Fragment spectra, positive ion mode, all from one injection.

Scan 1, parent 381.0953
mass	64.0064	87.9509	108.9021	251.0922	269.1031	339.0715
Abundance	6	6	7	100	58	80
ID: Unknown. tR 1.2 min.

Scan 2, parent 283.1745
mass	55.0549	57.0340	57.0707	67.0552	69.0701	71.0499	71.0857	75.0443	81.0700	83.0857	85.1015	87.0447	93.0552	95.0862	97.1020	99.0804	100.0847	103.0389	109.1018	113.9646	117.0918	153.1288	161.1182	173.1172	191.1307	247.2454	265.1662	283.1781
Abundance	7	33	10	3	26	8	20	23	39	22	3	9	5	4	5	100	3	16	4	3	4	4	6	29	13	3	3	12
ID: Likely formula C12H26O7 ([M+H]+, ion C12H27O7+). Class: Glycerolipids. (p = 0.99). tR 1.0 min.
Assigned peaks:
55.0549 C4H7+
57.0340 C3H5O+
57.0707 C4H9+
69.0701 C5H9+
71.0499 C4H7O+
71.0857 C5H11+
75.0443 C3H7O2+
81.0700 C6H9+
83.0857 C6H11+
87.0447 C4H7O2+ (loss of C8H20O5)
93.0552 C3H9O3+ (loss of C9H18O4)
95.0862 C7H11+ (loss of C5H16O7)
97.1020 C7H13+ (loss of C5H14O7)
99.0804 C6H11O+ (loss of C6H16O6)
103.0389 C4H7O3+ (loss of C8H20O4)
109.1018 C8H13+ (loss of C4H14O7)
173.1172 C9H17O3+ (loss of C3H10O4)
283.1781 C12H27O7+ (precursor)
Ranked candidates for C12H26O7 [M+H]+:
CCC(CO)(COCC(O)CO)COCC(O)CO, p=47%
CCC(CO)(COC(CO)CO)COC(CO)CO (in silico), p=4%
something else, p=49%

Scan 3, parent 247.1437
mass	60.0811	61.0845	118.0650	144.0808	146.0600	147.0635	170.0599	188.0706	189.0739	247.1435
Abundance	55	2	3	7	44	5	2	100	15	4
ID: [M+H]+, C14H18N2O2, C[N+](C)(C)C(Cc1c[nH]c2ccccc12)C(=O)[O-], Hypaphorine [level 2]. Belongs to Organic acids and derivatives / Carboxylic acids and derivatives. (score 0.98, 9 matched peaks). tR 1.2 min.
Assigned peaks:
60.0811 C3H10N+ protonated trimethylamine
118.0650 C8H8N+ (loss of C6H11NO2)
144.0808 C10H10N+ (loss of C4H9NO2)
146.0600 C9H8NO+ (loss of C5H11NO)
170.0599 C11H8NO+ (loss of C3H11NO)
188.0706 C11H10NO2+ (loss of C3H9N)
247.1435 C14H19N2O2+ (precursor)

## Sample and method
Organism or sample type: Homo sapiens
Instrument: Q Exactive
Preparation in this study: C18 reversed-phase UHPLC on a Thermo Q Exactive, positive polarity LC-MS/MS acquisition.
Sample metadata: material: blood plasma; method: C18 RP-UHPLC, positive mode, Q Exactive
Title: ONR HumanStudy
MassIVE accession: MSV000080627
